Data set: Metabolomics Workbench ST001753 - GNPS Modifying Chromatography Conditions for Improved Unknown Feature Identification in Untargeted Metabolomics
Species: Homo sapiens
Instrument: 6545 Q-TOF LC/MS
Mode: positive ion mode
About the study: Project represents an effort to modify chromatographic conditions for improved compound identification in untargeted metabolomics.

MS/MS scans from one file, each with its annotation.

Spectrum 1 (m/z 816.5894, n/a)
LARGE [25-100%]	816.5879 [C46H84NNaO7P+ precursor]
SMALL [0-25%]	57.0707 86.0964 [C5H12N+] 97.1009 [C7H13+] 146.9814 [C2H5NaO4P+] 184.0725 611.5385 633.5200 757.5128 [C43H75NaO7P+ (C3H9N lost)] 758.5149
What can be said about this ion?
Ion C46H84NNaO7P+, likely [M+Na]+ of C46H84NO7P; structure open.

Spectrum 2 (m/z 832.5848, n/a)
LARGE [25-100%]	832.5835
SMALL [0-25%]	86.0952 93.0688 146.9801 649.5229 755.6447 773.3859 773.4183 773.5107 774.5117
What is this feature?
Not annotated.

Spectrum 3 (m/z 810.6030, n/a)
LARGE [25-100%]	184.0729 [C5H15NO4P+] 810.6006 [C46H85NO8P+ precursor]
What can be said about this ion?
Lipid PC 38:4 (C46H84NO8P, [M+H]+); chains and positions are not fixed.

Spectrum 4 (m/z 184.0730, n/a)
LARGE [25-100%]	71.0725 86.0968 [C5H12N+ (H3PO4 lost)] 125.0002 [C2H6O4P+ (C3H9N lost)]
SMALL [0-25%]	45.0333 [C2H5O+] 60.0811 [C3H10N+] 98.9840 [H4O4P+ (C5H11N lost)] 104.1062 [C5H14NO+ (HPO3 lost)] 125.0418 126.0020 184.0712 [C5H15NO4P+ precursor]
What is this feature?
Ion formula C5H15NO4P+; adduct and structure open.

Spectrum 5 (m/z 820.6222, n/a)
LARGE [25-100%]	184.0720 [C5H15NO4P+] 820.6199 [C48H87NO7P+ precursor]
SMALL [0-25%]	651.5291 808.5920
Which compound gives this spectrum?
Level 3: PC O-40:6 | C48H86NO7P | [M+H]+.

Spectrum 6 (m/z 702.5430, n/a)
LARGE [25-100%]	339.2884 [C21H39O3+] 364.2607 [C18H39NO4P+]
SMALL [0-25%]	44.0494 [C2H6N+] 83.0861 [C6H11+] 279.2635 313.2725 [C19H37O3+] 390.2716 462.2953 [C23H45NO6P+] 561.5228 [C37H69O3+] 702.5433 [C39H77NO7P+ precursor]
What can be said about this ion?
Ion C39H77NO7P+, likely [M+H]+ of C39H76NO7P; structure open. Class: Glycerophospholipids.

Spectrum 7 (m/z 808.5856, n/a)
LARGE [25-100%]	808.5817 [C44H84NNaO8P+ precursor]
SMALL [0-25%]	86.0963 [C5H12N+] 146.9816 [C2H5NaO4P+] 184.0725 603.5314 625.5140 749.5067 [C41H75NaO8P+ (C3H9N lost)] 750.5116
Annotation?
Level 3: C44H84NO8P | [M+Na]+ | PC 36:2 or isomer.

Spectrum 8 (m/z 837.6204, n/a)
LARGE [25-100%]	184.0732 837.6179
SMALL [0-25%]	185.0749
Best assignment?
No confident match or formula.

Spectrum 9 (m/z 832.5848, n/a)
LARGE [25-100%]	832.5816 [C46H84NNaO8P+ precursor]
SMALL [0-25%]	86.0962 [C5H12N+] 146.9812 [C2H5NaO4P+] 341.3039 [C21H41O3+] 627.5376 649.5168 649.5667 773.5096 [C43H75NaO8P+ (C3H9N lost)] 774.5059 808.5766
What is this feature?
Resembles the [M+Na]+ spectrum of PC 36:4 (m/z 804.5514); the precursor differs by +C2H4. Ion C46H84NNaO8P+, neutral C46H84NO8P. Likely change: C2H4 more (chain two carbons longer, or two methyls). The link is tentative.

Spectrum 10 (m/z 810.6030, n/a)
LARGE [25-100%]	184.0730 [C5H15NO4P+] 810.6011 [C46H85NO8P+ precursor]
SMALL [0-25%]	86.0965 185.0754
What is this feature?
Lipid PC 38:4 (C46H84NO8P, [M+H]+); chains and positions are not fixed.

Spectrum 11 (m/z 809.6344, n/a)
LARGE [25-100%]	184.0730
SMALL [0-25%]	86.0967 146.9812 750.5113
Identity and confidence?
Unassigned.

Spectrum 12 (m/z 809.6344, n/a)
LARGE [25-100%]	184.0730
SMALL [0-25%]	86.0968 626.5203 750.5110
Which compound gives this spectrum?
No confident match or formula.
